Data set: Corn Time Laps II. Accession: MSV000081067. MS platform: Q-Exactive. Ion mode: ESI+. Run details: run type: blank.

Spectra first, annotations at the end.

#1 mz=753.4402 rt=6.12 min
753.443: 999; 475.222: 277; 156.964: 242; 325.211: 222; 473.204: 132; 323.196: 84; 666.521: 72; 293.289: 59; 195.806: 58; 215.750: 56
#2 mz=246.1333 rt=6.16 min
87.044: 999 = C4H7O2+; 101.060: 568 = C5H9O2+; 172.097: 449 = C8H14NO3+ (loss of C3H6O2); 186.113: 300 = C9H16NO3+ (loss of C2H4O2); 246.134: 43 = precursor
#3 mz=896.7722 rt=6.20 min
599.505: 999 = C39H67O4+; 95.085: 467 = C7H11+; 81.070: 450 = C6H9+; 123.117: 102 = C9H15+; 79.055: 84 = C6H7+; 133.101: 77 = C10H13+; 107.086: 69 = C8H11+; 109.101: 69 = C8H13+; 93.070: 65 = C7H9+; 599.353: 65; 121.101: 63 = C9H13+; 97.101: 61 = C7H13+; 175.149: 59 = C13H19+; 83.086: 56 = C6H11+; 425.035: 55; 264.877: 53; 471.664: 52; 119.086: 52 = C9H11+; 99.110: 50; 141.909: 48
#4 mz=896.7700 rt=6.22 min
599.504: 999 = C39H67O4+; 95.086: 480 = C7H11+; 81.070: 424 = C6H9+; 109.101: 257 = C8H13+; 107.085: 81 = C8H11+; 857.761: 72 = C55H101O6+ (loss of C2HN); 79.055: 72 = C6H7+; 133.101: 68 = C10H13+; 121.102: 65 = C9H13+; 796.735: 63 = C56H94NO+; 93.070: 63 = C7H9+; 227.806: 57; 619.268: 55; 271.908: 50; 205.934: 50; 142.084: 49; 83.085: 46 = C6H11+; 76.938: 46
#5 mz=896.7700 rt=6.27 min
599.504: 999 = C39H67O4+; 81.070: 420 = C6H9+; 95.085: 401 = C7H11+; 109.101: 223 = C8H13+; 93.070: 102 = C7H9+; 121.101: 89 = C9H13+; 337.272: 67; 189.165: 66; 137.132: 62 = C10H17+; 800.780: 62; 147.117: 61 = C11H15+; 251.929: 57; 79.054: 55 = C6H7+
#6 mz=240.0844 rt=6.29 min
172.097: 999 = C8H14NO3+ (loss of CHNaO2); 87.044: 783 = C4H7O2+; 158.081: 323 = C7H12NO3+ (loss of C2H3NaO2); 103.075: 47 = C5H11O2+
#7 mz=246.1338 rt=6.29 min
87.044: 999 = C4H7O2+; 101.060: 584 = C5H9O2+; 172.097: 523 = C8H14NO3+ (loss of C3H6O2); 186.113: 401 = C9H16NO3+ (loss of C2H4O2)
#8 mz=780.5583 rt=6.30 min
184.073: 999 = C5H15NO4P+; 693.502: 280; 262.253: 214 = C18H32N+; 86.096: 130 = C5H12N+
#9 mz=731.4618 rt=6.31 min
619.470: 999; 134.982: 883 = CH5NaO4P+; 731.458: 333 = precursor; 597.490: 92 = C39H65O4+; 93.070: 78 = C7H9+; 453.241: 63 = C24H38O6P+; 95.085: 62 = C7H11+; 81.070: 45 = C6H9+
#10 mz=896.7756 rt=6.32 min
599.504: 999 = C39H67O4+; 81.070: 615 = C6H9+; 95.085: 541 = C7H11+; 79.054: 247 = C6H7+; 109.101: 231 = C8H13+; 107.085: 89 = C8H11+; 93.070: 83 = C7H9+; 651.734: 76; 121.100: 70 = C9H13+; 97.101: 66 = C7H13+; 670.968: 66; 105.070: 62 = C8H9+; 96.855: 61; 337.273: 58 = C21H37O3+; 173.023: 55; 426.685: 54; 123.117: 51 = C9H15+; 157.028: 48
#11 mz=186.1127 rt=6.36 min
101.060: 999 = C5H9O2+ (loss of C4H7NO); 186.113: 337 = precursor; 87.044: 176 = C4H7O2+ (loss of C5H9NO); 121.966: 159; 126.091: 45 = C7H12NO+ (loss of C2H4O2)
#12 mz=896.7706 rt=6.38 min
599.504: 999 = C39H67O4+; 81.070: 301 = C6H9+; 95.085: 296 = C7H11+; 109.101: 222 = C8H13+; 123.117: 75 = C9H15+; 121.101: 64 = C9H13+; 551.848: 62; 93.070: 59 = C7H9+; 107.086: 59 = C8H11+; 79.054: 56 = C6H7+; 147.117: 53 = C11H15+; 263.235: 52; 283.876: 48; 89.943: 44
#13 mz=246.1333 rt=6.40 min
87.044: 999 = C4H7O2+; 101.060: 611 = C5H9O2+; 172.097: 511 = C8H14NO3+ (loss of C3H6O2); 186.113: 422 = C9H16NO3+ (loss of C2H4O2); 130.086: 48 = C6H12NO2+; 86.060: 44 = C4H8NO+
#14 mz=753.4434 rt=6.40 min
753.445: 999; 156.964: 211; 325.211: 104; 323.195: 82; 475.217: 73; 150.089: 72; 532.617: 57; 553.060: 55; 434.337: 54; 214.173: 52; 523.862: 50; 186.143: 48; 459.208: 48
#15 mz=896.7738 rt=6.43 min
599.503: 999 = C39H67O4+; 81.070: 405 = C6H9+; 95.086: 328 = C7H11+; 93.070: 127 = C7H9+; 109.101: 106 = C8H13+; 79.055: 74 = C6H7+; 135.117: 72 = C10H15+; 403.675: 68; 161.133: 67 = C12H17+; 162.972: 65; 245.230: 65; 107.086: 63 = C8H11+; 91.054: 63 = C7H7+; 354.187: 59; 165.196: 57; 162.128: 55 = C11H16N+
#16 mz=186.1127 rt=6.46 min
101.060: 999 = C5H9O2+ (loss of C4H7NO); 186.114: 346 = precursor; 87.044: 256 = C4H7O2+ (loss of C5H9NO); 121.966: 168
#17 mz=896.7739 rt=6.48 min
599.504: 999 = C39H67O4+; 81.070: 493 = C6H9+; 95.086: 476 = C7H11+; 109.102: 293 = C8H13+; 93.070: 130 = C7H9+; 107.086: 113 = C8H11+; 121.102: 86 = C9H13+; 123.117: 84 = C9H15+; 287.328: 77; 263.236: 77 = C18H31O+; 79.054: 76 = C6H7+; 320.694: 75; 83.085: 72 = C6H11+; 149.132: 68 = C11H17+; 300.897: 68; 264.902: 65; 813.062: 61
#18 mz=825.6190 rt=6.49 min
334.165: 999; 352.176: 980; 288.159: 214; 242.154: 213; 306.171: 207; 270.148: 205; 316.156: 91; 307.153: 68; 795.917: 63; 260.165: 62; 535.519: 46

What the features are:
1 (753.4402): Unassigned.
2 (246.1333): Ion C11H20NO5+, likely [M+H]+ of C11H19NO5; structure open. Class: Carboxylic acids and derivatives.
Chance of each structure for C11H19NO5 [M+H]+: 14% CCC(=O)OCCN(CCOC(C)=O)C(C)=O (in silico) | 5% CCC(=O)N(CCOC(C)=O)CCOC(C)=O (in silico) | 81% not listed
3 (896.7722): Lipid: TG 54:6 (C57H98O6, [M+NH4]+).
4 (896.7700): Level 3: TG 54:6 | C57H98O6 | [M+NH4]+.
5 (896.7700): triacylglycerol; TG 54:6; C57H98O6; [M+NH4]+.
6 (240.0844): Ion C9H15NNaO5+, likely [M+Na]+ of C9H15NO5; structure open. This ion alone may not settle the call.
7 (246.1338): Ion C11H20NO5+, likely [M+H]+ of C11H19NO5; structure open. Class: Carboxylic acids and derivatives.
Chance of each structure for C11H19NO5 [M+H]+: 14% CCC(=O)OCCN(CCOC(C)=O)C(C)=O (in silico) | 5% CCC(=O)N(CCOC(C)=O)CCOC(C)=O (in silico) | 81% not listed
8 (780.5583): [M+H]+ of PC 36:5, C44H78NO8P (rule-based lipid annotation).
9 (731.4618): Ion C40H69NaO8P+, likely [M+Na]+ of C40H69O8P; structure open. Class: Glycerophospholipids.
Chance of each structure for C40H69O8P [M+Na]+: 30% CCC=CCC=CCC=CCCCCCCCC(=O)OC(COC(=O)CCCCCCCC=CCC=CCCCCC)COP(=O)(O)OC | 7% CCC=CCC=CCC=CCCCCCCCCCC(=O)OC(COC(=O)CCCCCCCC=CCC=CCCC)COP(=O)(O)OC | 63% not listed
10 (896.7756): Ion C57H102NO6+, likely [M+NH4]+ of C57H98O6; structure open.
11 (186.1127): Composition C9H16NO3+; not identified further.
12 (896.7706): Level 3: TG 54:6 | C57H98O6 | [M+NH4]+.
13 (246.1333): Ion C11H20NO5+, likely [M+H]+ of C11H19NO5; structure open. Class: Carboxylic acids and derivatives.
Chance of each structure for C11H19NO5 [M+H]+: 14% CCC(=O)OCCN(CCOC(C)=O)C(C)=O (in silico) | 5% CCC(=O)N(CCOC(C)=O)CCOC(C)=O (in silico) | 81% not listed
14 (753.4434): Not annotated.
15 (896.7738): [M+NH4]+ of TG 54:6, C57H98O6 (rule-based lipid annotation).
16 (186.1127): Composition C9H16NO3+; not identified further.
17 (896.7739): Level 3: TG 54:6 | C57H98O6 | [M+NH4]+. Only the total of carbons and double bonds is known.
18 (825.6190): No annotation.
